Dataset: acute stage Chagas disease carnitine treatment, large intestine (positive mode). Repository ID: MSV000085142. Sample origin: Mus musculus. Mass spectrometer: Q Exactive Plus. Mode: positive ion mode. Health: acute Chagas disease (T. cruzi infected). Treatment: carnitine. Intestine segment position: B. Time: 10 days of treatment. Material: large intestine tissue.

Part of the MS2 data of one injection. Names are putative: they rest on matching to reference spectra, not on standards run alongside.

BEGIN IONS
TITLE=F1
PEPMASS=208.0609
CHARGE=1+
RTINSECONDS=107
56.965 10
67.055 13 C5H7+ (loss of C5H3NO4)
69.070 11
70.066 19
72.081 9
79.055 11 C6H7+ (loss of C4H3NO4)
81.070 18
84.081 16
84.960 9
86.097 9
91.055 15 C7H7+ (loss of C3H3NO4)
93.070 16 C7H9+ (loss of C3HNO4)
95.086 15
107.050 9 C7H7O+ (loss of C3H3NO3)
119.086 9
129.102 11
134.060 9 C8H8NO+ (loss of C2H2O3)
149.060 10 C9H9O2+ (loss of CHNO2)
162.055 100 C9H8NO2+ (loss of CH2O2)
163.058 11
186.968 10
208.059 18 precursor
END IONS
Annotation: Best ion formula, uncertain: C10H10NO4+. (p = 0.56)

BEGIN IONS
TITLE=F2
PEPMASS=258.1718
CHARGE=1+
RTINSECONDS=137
60.081 7 C3H10N+ (loss of C10H14O4)
70.066 5 C4H8N+ (loss of C9H16O4)
85.029 100 C4H5O2+ (loss of C9H19NO2)
86.032 4
86.097 4
97.065 6 C6H9O+ (loss of C7H15NO3)
104.107 5 C5H14NO+ (loss of C8H10O3)
139.112 4
199.096 12 C10H15O4+ (loss of C3H9N)
222.185 3
240.196 11
258.170 33 precursor
END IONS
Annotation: Composition C13H24NO4+; not identified further. Likely class: Fatty Acyls. (p = 1.00)

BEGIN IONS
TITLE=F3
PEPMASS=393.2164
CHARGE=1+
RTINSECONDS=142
56.050 9 C3H6N+
70.066 80 C4H8N+
71.086 7 C5H11+
72.081 37 C4H10N+
84.045 14 C4H6NO+
84.081 43 C5H10N+
86.097 75 C5H12N+
89.060 12
104.053 7
110.071 16 C5H8N3+
116.071 7 C5H10NO2+
120.081 100 C8H10N+
129.102 18 C6H13N2O+
132.084 8
132.102 11 C6H14NO2+
143.118 8 C7H15N2O+
149.023 47 C8H5O3+
150.027 7
177.102 20
189.123 15 C8H17N2O3+
201.123 8 C9H17N2O3+ (loss of C10H12N2O2)
205.097 9 C11H13N2O2+ (loss of C8H16N2O3)
END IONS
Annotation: C19H29N4O5+; most likely C19H28N4O5 as [M+H]+. No structure assigned. Likely class: Polypeptides. (p = 0.91)

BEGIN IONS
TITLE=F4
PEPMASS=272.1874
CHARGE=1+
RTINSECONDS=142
55.055 6
58.066 3 C3H8N+
60.081 9 C3H10N+
67.055 3 C5H7+
70.066 8
81.070 3
83.086 6 C6H11+ (loss of C8H15NO4)
84.081 8 C5H10N+ (loss of C9H16O4)
85.029 100 C4H5O2+ (loss of C10H21NO2)
86.032 4
86.097 4 C5H12N+ (loss of C9H14O4)
93.070 4
111.081 6 C7H11O+ (loss of C7H15NO3)
129.091 3
213.112 13 C11H17O4+ (loss of C3H9N)
272.185 37 precursor
END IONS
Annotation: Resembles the [M]+ spectrum of CAR 5:0 (m/z 246.1700); the precursor differs by +C2H2. Ion formula C14H26NO4+. Most simply C2H2 more (two carbons and a double bond), position undetermined. The link is tentative.

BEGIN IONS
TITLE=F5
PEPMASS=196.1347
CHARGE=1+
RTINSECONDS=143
60.045 7 C2H6NO+ (loss of C9H12O)
67.055 6 C5H7+ (loss of C6H11NO2)
69.070 4
81.070 6 C6H9+ (loss of C5H9NO2)
91.055 22 C7H7+ (loss of C4H11NO2)
93.070 3
95.086 4 C7H11+ (loss of C4H7NO2)
109.065 56 C7H9O+ (loss of C4H9NO)
109.101 21 C8H13+ (loss of C3H5NO2)
109.959 4
110.068 4
119.086 5 C9H11+ (loss of C2H7NO2)
136.112 12 C9H14N+ (loss of C2H4O2)
137.096 58 C9H13O+ (loss of C2H5NO)
138.099 6
154.122 100 C9H16NO+ (loss of C2H2O)
155.126 10
177.054 4
196.133 12 precursor
END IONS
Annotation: Composition C11H18NO2+; not identified further. (p = 1.00)

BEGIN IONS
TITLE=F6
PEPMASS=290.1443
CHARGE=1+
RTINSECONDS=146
56.050 11 C3H6N+
58.996 15 C2H3S+
67.055 18 C5H7+
69.070 10 C5H9+
76.022 12 C2H6NS+
79.055 12 C6H7+
81.070 13 C6H9+
86.006 16 C3H4NS+
91.055 15 C7H7+ (loss of C6H17NO4S)
93.070 25 C7H9+ (loss of C6H15NO4S)
95.086 11 C7H11+ (loss of C6H13NO4S)
97.011 13 C5H5S+ (loss of C8H19NO4)
107.086 12 C8H11+ (loss of C5H13NO4S)
109.101 13 C8H13+ (loss of C5H11NO4S)
132.011 15 C4H6NO2S+ (loss of C9H18O2)
135.080 13 C9H11O+ (loss of C4H13NO3S)
154.123 15 C9H16NO+ (loss of C4H8O3S)
186.149 10 C10H20NO2+ (loss of C3H4O2S)
212.110 16 C11H18NOS+ (loss of C2H6O3)
244.136 10 C12H22NO2S+ (loss of CH2O2)
273.115 30 C13H21O4S+ (loss of NH3)
290.142 100 precursor
END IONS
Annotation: C13H24NO4S+; most likely C13H23NO4S as [M+H]+. No structure assigned. Likely class: Carboxylic acids and derivatives. (p = 0.98).
Chance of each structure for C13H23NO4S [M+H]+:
- COC(=O)CCCCCCCC1NC(C(=O)O)CS1 (in silico): 19%
- other: 81%

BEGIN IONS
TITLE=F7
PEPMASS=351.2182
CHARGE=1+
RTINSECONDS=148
55.055 79 C4H7+ (piece *C=CCC)
67.055 42 C5H7+
69.071 38 C5H9+ (piece *CC=CCC)
70.066 26
79.055 32 C6H7+
81.070 33 C6H9+
83.050 59 C5H7O+
84.081 25
91.055 43 C7H7+
93.070 39 C7H9+
95.086 24 C7H11+
101.060 90 C5H9O2+
105.070 31 C8H9+
111.044 100 C6H7O2+
117.070 26 C9H9+
129.055 34 C6H9O3+
129.070 26 C10H9+
131.085 24 C10H11+
171.117 26 C13H15+ (loss of C7H16O5)
181.086 26 C10H13O3+ (loss of C10H18O2)
315.195 24 C20H27O3+ (loss of 2 H2O)
351.217 33 precursor
END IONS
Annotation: C20H30O5, [M+H]+, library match (level 2). SMILES CCC=CCC(O)C=CC1C(O)CC2OC(=CCCCC(=O)O)CC21. Compound class: Organic acids and derivatives / Hydroxy acids and derivatives.

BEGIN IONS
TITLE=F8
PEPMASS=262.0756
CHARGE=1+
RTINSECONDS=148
58.996 5 C2H3S+
70.066 5 C4H8N+ (loss of C6H8O5S)
81.070 5 C6H9+ (loss of C4H7NO5S)
84.045 14 C4H6NO+ (loss of C6H10O4S)
85.029 36 C4H5O2+ (loss of C6H11NO3S)
86.006 4 C3H4NS+ (loss of C7H12O5)
91.055 44 C7H7+ (loss of C3H9NO5S)
98.060 5 C5H8NO+ (loss of C5H8O4S)
102.038 4 C4H8NS+ (loss of C6H8O5)
107.049 8 C7H7O+ (loss of C3H9NO4S)
128.053 5 C6H10NS+ (loss of C4H6O5)
130.032 4 C5H8NOS+ (loss of C5H8O4)
137.046 8 C4H9O5+ (loss of C6H7NS)
170.081 100 C8H12NO3+ (loss of C2H4O2S)
171.085 8
174.058 11 C7H12NO2S+ (loss of C3H4O3)
175.029 5
202.053 25 C8H12NO3S+ (loss of C2H4O2)
216.069 43 C9H14NO3S+ (loss of CH2O2)
217.072 4
260.185 11
262.074 24 precursor
END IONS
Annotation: Composition C10H16NO5S+; not identified further. Likely class: Carboxylic acids and derivatives. (p = 0.97).
Chance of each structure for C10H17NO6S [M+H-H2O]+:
- O=C(O)CCCC(NC(CCS)C(=O)O)C(=O)O: 6%
- CSCCC(NC(CCC(=O)O)C(=O)O)C(=O)O: 4%
- other: 90%

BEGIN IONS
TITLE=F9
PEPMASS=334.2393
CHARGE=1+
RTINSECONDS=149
55.055 12 C4H7+
67.055 14 C5H7+
69.070 7 C5H9+
70.066 8 C4H8N+
79.055 14 C6H7+
81.070 17 C6H9+
83.050 8 C5H7O+
91.055 20 C7H7+
93.070 12 C7H9+
94.066 8 C6H8N+
95.086 11 C7H11+
101.060 9 C5H9O2+
105.070 16 C8H9+
107.086 9 C8H11+
108.081 16 C7H10N+
111.044 8 C6H7O2+
117.070 9 C9H9+
119.086 11 C9H11+
131.086 11 C10H11+
299.199 7
317.211 9 C20H29O3+ (loss of NH3)
334.237 100 precursor
END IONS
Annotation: Best ion formula, uncertain: C20H32NO3+. (p = 0.74)

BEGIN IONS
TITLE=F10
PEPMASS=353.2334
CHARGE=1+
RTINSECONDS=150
55.055 69 C4H7+
67.055 16 C5H7+
69.071 14 C5H9+
71.086 21 C5H11+
79.055 16 C6H7+
83.050 54 C5H7O+
91.055 32 C7H7+
93.070 26 C7H9+
99.081 12 C6H11O+
101.060 96 C5H9O2+
105.070 18 C8H9+
111.044 100 C6H7O2+
117.070 13 C9H9+
119.086 22 C9H11+
129.055 32 C6H9O3+
157.101 16 C12H13+ (loss of C8H20O5)
173.132 12 C13H17+ (loss of C7H16O5)
181.086 26 C10H13O3+ (loss of C10H20O2)
189.164 23 C14H21+ (loss of C6H12O5)
317.211 33 C20H29O3+ (loss of 2 H2O)
335.221 12 C20H31O4+ (loss of H2O)
353.231 12 precursor
END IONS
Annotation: Composition C20H33O5+; not identified further. (p = 1.00)

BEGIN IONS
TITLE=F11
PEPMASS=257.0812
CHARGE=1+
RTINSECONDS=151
70.060 3
91.055 4 C7H7+ benzyl/tropylium
95.050 50 C6H7O+ (piece *c1ccc(O)cc1)
104.107 4
107.049 47 C7H7O+ (loss of C8H6O3)
108.053 4
121.029 3 C7H5O2+ (loss of C8H8O2)
121.065 5 C8H9O+ (loss of C7H4O3)
123.044 100 C7H7O2+ (loss of C8H6O2)
124.047 7
135.044 18 C8H7O2+ (loss of C7H6O2)
137.023 16 C7H5O3+ (loss of C8H8O)
163.039 43 C9H7O3+ (piece *C1COc2cc(O)ccc2C1=O)
164.043 4
199.076 6 C13H11O2+ (loss of C2H2O2)
200.079 4
255.065 35
257.081 83 precursor
END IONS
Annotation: Dihydrodaidzein, C15H12O4, [M+H]+, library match (level 2). SMILES O=C1c2ccc(O)cc2OCC1c1ccc(O)cc1. (Isoflavonoids)

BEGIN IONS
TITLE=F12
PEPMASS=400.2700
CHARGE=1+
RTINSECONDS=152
55.055 8 C4H7+
60.082 20 C3H10N+
67.055 13 C5H7+
69.071 10 C5H9+
70.066 11 C4H8N+
72.081 9 C4H10N+
79.055 11 C6H7+
81.070 18 C6H9+
84.081 8 C5H10N+
85.029 91 C4H5O2+
86.097 7 C5H12N+
91.055 12 C7H7+
93.070 12 C7H9+
95.086 17 C7H11+
105.070 10 C8H9+
109.102 8 C8H13+
119.086 12 C9H11+
121.102 7 C9H13+
137.046 18
221.153 8 C14H21O2+ (loss of C7H17NO4)
256.169 26
400.272 100 precursor
END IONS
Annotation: Fragments are those of a acylcarnitine. Mass fits CAR 14:2;O2, C21H37NO6, as [M+H]+. The places of the oxygens and of any double bond are not determined.

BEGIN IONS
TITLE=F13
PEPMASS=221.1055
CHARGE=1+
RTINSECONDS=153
57.071 27 C4H9+ (loss of C6H9KN2O)
67.055 23 C5H7+ (loss of C5H11KN2O)
69.070 26 C5H9+ (loss of C5H9KN2O)
71.086 14 C5H11+ (loss of C5H7KN2O)
72.081 100 C4H10N+ (loss of C6H8KNO)
79.055 26 C6H7+ (loss of C4H11KN2O)
81.070 31 C6H9+ (loss of C4H9KN2O)
84.081 28 C5H10N+ (loss of C5H8KNO)
91.055 27 C7H7+ (loss of C3H11KN2O)
93.070 27 C7H9+ (loss of C3H9KN2O)
95.086 28 C7H11+ (loss of C3H7KN2O)
105.070 25 C8H9+ (loss of C2H9KN2O)
107.086 18 C8H11+ (loss of C2H7KN2O)
112.112 45 C7H14N+ (loss of C3H4KNO)
119.086 21 C9H11+ (loss of CH7KN2O)
121.102 14 C9H13+ (loss of CH5KN2O)
129.139 41 C7H17N2+ (loss of C3HKO)
131.049 15
161.132 17
203.223 15
212.096 14
219.174 19
END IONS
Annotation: Composition C10H18KN2O+; not identified further. Another ion of the same compound would help confirm this. (p = 0.93)

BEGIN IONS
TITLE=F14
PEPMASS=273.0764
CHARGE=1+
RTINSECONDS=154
67.055 6
81.070 6
85.029 10
91.055 11 C7H7+ (loss of C8H6O5)
93.070 6 C7H9+ (loss of C8H4O5)
95.050 37 C6H7O+ (loss of C9H6O4)
95.086 7
105.070 5
107.049 38 C7H7O+ (loss of C8H6O4)
121.029 6 C7H5O2+ (loss of C8H8O3)
121.065 9 C8H9O+ (loss of C7H4O4)
123.044 91 C7H7O2+ (loss of C8H6O3)
124.047 6
147.044 6 C9H7O2+ (loss of C6H6O3)
151.039 26 C8H7O3+ (loss of C7H6O2)
153.018 27 C7H5O4+ (loss of C8H8O)
179.034 33 C9H7O4+ (loss of C6H6O)
225.054 11
227.070 19 C14H11O3+ (loss of CH2O2)
255.065 18 C15H11O4+ (loss of H2O)
271.060 39
273.075 100 precursor
END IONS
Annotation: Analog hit: Dihydrodaidzein | O=C1c2ccc(O)cc2OCC1c1ccc(O)cc1 | [M+H]+ | delta +15.9949 | +O. Ion C15H13O5+, neutral C15H12O5. The scaffold is a hypothesis.

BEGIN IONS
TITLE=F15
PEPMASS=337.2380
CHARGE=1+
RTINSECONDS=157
55.055 32 C4H7+
67.055 72 C5H7+
79.055 48 C6H7+
81.070 59 C6H9+
87.045 34 C4H7O2+
91.055 53 C7H7+
93.070 42 C7H9+
95.086 37 C7H11+
105.070 50 C8H9+
107.086 32 C8H11+
117.070 33 C9H9+
119.086 33 C9H11+
121.101 28 C9H13+
129.070 34 C10H9+
131.086 48 C10H11+
133.101 26 C10H13+
145.101 33 C11H13+ (loss of C9H20O4)
157.101 27 C12H13+ (loss of C8H20O4)
283.205 28 C20H27O+ (loss of 3 H2O)
301.216 100 C20H29O2+ (loss of 2 H2O)
319.225 42
337.243 31
END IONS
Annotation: Composition C20H33O4+; not identified further. (p = 1.00).
Chance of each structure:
- dinoprost, CCCCCC(O)C=CC1C(O)CC(O)C1CC=CCCCC(=O)O as [M+H-H2O]+: 30%
- PGB1, CCCCCC(O)C=CC1=C(CCCCCCC(=O)O)C(=O)CC1 as [M+H]+: 26%
- Prostaglandin F2-alpha 1,11-lactone, CCCCCC(O)C=CC1C2CC(O)C1CC=CCCCC(=O)O2 as [M+H]+: 4%
- other: 40%

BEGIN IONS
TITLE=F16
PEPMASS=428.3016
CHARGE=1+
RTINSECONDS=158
55.055 10 C4H7+
60.082 18 C3H10N+
67.055 18 C5H7+
69.070 9 C5H9+
70.066 14 C4H8N+
79.055 15 C6H7+
81.070 23 C6H9+
84.081 12 C5H10N+
85.029 100 C4H5O2+
91.055 13 C7H7+
93.070 17 C7H9+
95.086 18 C7H11+
105.070 12 C8H9+
107.086 13 C8H11+
119.086 12 C9H11+
121.101 14 C9H13+
133.101 9 C10H13+
147.117 8 C11H15+
216.075 14
249.185 8 C16H25O2+ (loss of C7H17NO4)
389.141 10
428.302 98 precursor
END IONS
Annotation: CAR 16:2;O2, C23H41NO6, [M+H]+; acylcarnitine by its class-specific fragments. The places of the oxygens and of any double bond are not determined.

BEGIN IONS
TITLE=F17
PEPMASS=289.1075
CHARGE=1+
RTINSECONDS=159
79.055 5 C6H7+
81.070 6 C6H9+
91.055 11 C7H7+ (loss of C9H10O5)
93.070 17 C7H9+ (loss of C9H8O5)
103.054 6 C8H7+ (loss of C8H10O5)
105.070 5 C8H9+ (loss of C8H8O5)
107.049 5 C7H7O+ (loss of C9H10O4)
119.049 8 C8H7O+ (loss of C8H10O4)
121.065 100 C8H9O+ (loss of C8H8O4)
122.068 8
137.060 12 C8H9O2+ (loss of C8H8O3)
147.044 12 C9H7O2+ (loss of C7H10O3)
149.060 96 C9H9O2+ (loss of C7H8O3)
150.063 9
151.075 5 C9H11O2+ (loss of C7H6O3)
163.039 11 C9H7O3+ (loss of C7H10O2)
167.070 6 C9H11O3+ (loss of C7H6O2)
195.065 6 C10H11O4+ (loss of C6H6O)
239.070 18 C15H11O3+ (loss of CH6O2)
243.101 8
271.096 14 C16H15O4+ (loss of H2O)
289.107 24 precursor
END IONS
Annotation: C16H17O5+; most likely C16H16O5 as [M+H]+. No structure assigned. (p = 0.96)

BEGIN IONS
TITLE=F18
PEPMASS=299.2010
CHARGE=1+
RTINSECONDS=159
55.055 14 C4H7+
67.055 23 C5H7+
69.070 12 C5H9+
79.055 15 C6H7+
81.070 20 C6H9+
91.055 19 C7H7+
93.070 17 C7H9+
95.086 18 C7H11+
105.070 19 C8H9+ (loss of C12H18O2)
117.070 17 C9H9+ (loss of C11H18O2)
129.070 19 C10H9+ (loss of C10H18O2)
131.086 23 C10H11+ (loss of C10H16O2)
141.070 12 C11H9+ (loss of C9H18O2)
143.086 15 C11H11+ (loss of C9H16O2)
145.101 14 C11H13+ (loss of C9H14O2)
155.086 17 C12H11+ (loss of C8H16O2)
157.101 12 C12H13+ (loss of C8H14O2)
169.101 18 C13H13+ (loss of C7H14O2)
183.117 12 C14H15+ (loss of C6H12O2)
215.143 14 C15H19O+ (loss of C5H8O)
281.189 24 C20H25O+ (loss of H2O)
299.200 100 precursor
END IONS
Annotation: Composition C20H27O2+; not identified further. (p = 1.00)

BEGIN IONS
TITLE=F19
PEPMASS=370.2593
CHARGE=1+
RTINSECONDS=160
55.055 49 C4H7+
67.055 76 C5H7+
69.070 45 C5H9+
79.055 60 C6H7+
81.070 100 C6H9+
83.086 42 C6H11+
91.055 62 C7H7+
93.070 64 C7H9+
95.086 96 C7H11+
105.070 82 C8H9+
107.086 51 C8H11+
109.101 64 C8H13+
117.070 57 C9H9+
119.086 52 C9H11+
131.086 68 C10H11+
145.101 43 C11H13+
147.117 50 C11H15+
161.132 45 C12H17+
173.132 43 C13H17+ (loss of C7H19NO5)
233.153 54
299.200 48 C20H27O2+ (loss of H9NO3)
317.211 46 C20H29O3+ (loss of 2 H2O + NH3)
END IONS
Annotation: Composition C20H36NO5+; not identified further. (p = 1.00)

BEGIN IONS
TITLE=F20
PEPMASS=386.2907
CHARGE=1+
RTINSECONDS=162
55.055 6 C4H7+
57.071 12 C4H9+
58.066 7 C3H8N+
60.081 12 C3H10N+
67.055 9 C5H7+
71.086 9 C5H11+
72.081 67 C4H10N+
81.070 11 C6H9+
83.086 5 C6H11+
84.081 14 C5H10N+
85.029 100 C4H5O2+
95.086 16 C7H11+
109.102 8 C8H13+
112.112 12 C7H14N+
296.294 60 C19H38NO+ (loss of C2H2O4)
297.297 19
310.310 6
313.322 5
367.368 18
368.370 6
384.394 73
386.290 61 precursor
END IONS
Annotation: CAR 14:1;O, C21H39NO5, [M+H]+; acylcarnitine by its class-specific fragments. Only the carbons, unsaturation and extra oxygens of the chain are known.

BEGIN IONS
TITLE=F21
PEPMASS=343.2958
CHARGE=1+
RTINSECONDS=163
55.055 9 C4H7+
57.071 14 C4H9+
67.055 14 C5H7+
69.070 9 C5H9+
71.086 7 C5H11+
79.055 11 C6H7+
81.070 15 C6H9+
85.029 65 C4H5O2+
91.055 13 C7H7+
93.070 11 C7H9+
95.086 15 C7H11+
105.070 11 C8H9+
107.086 7 C8H11+
109.101 8 C8H13+
117.070 6 C9H9+
119.086 6 C9H11+
129.070 6 C10H9+
131.085 8 C10H11+
143.086 6 C11H11+
240.232 100 C15H30NO+ (loss of C4H9NO2)
241.235 15
325.215 7
END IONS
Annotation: Composition C19H39N2O3+; not identified further. (p = 1.00).
Chance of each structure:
- Lauramidopropyl betaine, CCCCCCCCCCCC(=O)NCCC[N+](C)(C)CC(=O)[O-] as [M+H]+: 30%
- CCCCCCCCC=CC=CC(O)(CC(=O)[O-])C[N+](C)(C)C as [M+NH4]+: 6%
- other: 64%

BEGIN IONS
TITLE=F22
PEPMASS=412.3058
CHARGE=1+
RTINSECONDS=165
55.055 14 C4H7+
58.066 18 C3H8N+
60.081 12 C3H10N+
67.055 17 C5H7+
69.070 16 C5H9+
70.066 10 C4H8N+
72.081 59 C4H10N+
81.070 20 C6H9+
83.086 11 C6H11+
84.081 43 C5H10N+
85.029 85 C4H5O2+
93.070 12 C7H9+
95.086 19 C7H11+
107.086 10 C8H11+
109.101 10 C8H13+
112.112 40 C7H14N+
322.309 25
336.325 15
393.383 18
394.386 9
410.410 100
412.305 58 precursor
END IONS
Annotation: [M+H]+ of CAR 16:2;O, C23H41NO5 (rule-based lipid annotation). The places of the oxygens and of any double bond are not determined.

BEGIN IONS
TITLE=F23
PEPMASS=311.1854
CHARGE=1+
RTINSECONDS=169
55.055 53 C4H7+
57.034 31 C3H5O+
57.071 62 C4H9+
67.055 52 C5H7+
69.070 71 C5H9+
72.081 22
79.055 23 C6H7+
81.070 64 C6H9+
83.086 44 C6H11+
93.070 28 C7H9+
95.086 50 C7H11+
97.101 25 C7H13+
107.086 21 C8H11+
108.045 37
109.101 23 C8H13+
121.101 27 C9H13+ (loss of C8H14O5)
156.011 28
156.077 41
209.117 100 C12H17O3+ (loss of C5H10O2)
237.112 74 C13H17O4+ (loss of C4H10O)
255.122 24 C13H19O5+ (loss of C4H8)
309.289 19
END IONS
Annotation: Formula only (level 4): ion C17H27O5+; adduct uncertain.

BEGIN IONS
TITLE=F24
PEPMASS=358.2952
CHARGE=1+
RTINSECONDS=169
55.055 12 C4H7+
57.034 13 C3H5O+
67.055 54 C5H7+
79.055 46 C6H7+
81.070 39 C6H9+
85.029 100 C4H5O2+
88.022 20
91.055 54 C7H7+
93.070 38 C7H9+
95.086 27 C7H11+
105.070 30 C8H9+
107.086 18 C8H11+
109.101 13 C8H13+
116.053 33
117.070 18 C9H9+
119.086 19 C9H11+
121.101 12 C9H13+
131.086 19 C10H11+
133.101 13 C10H13+
137.046 52
145.101 13 C11H13+
358.294 42 precursor
END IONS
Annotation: Level 3: CAR 13:0 | C20H39NO4 | [M+H]+.

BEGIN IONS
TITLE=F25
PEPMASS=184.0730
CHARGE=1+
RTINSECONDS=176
60.081 15 C3H10N+ protonated trimethylamine
71.074 4
72.081 8 C4H10N+ (loss of CH5O4P)
86.097 70 C5H12N+ (loss of H3PO4)
87.100 4
98.985 9 H4O4P+ (loss of C5H11N)
100.076 6
104.107 3 C5H14NO+ choline
105.034 3
125.000 53 C2H6O4P+ (loss of C3H9N)
184.073 100 precursor
END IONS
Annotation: C5H14NO4P, seen as [M+H]+. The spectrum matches Phosphocholine, O(CC[N+](C)(C)C)P(=O)([O-])O (MSI level 2). Class: Organic nitrogen compounds > Organonitrogen compounds.
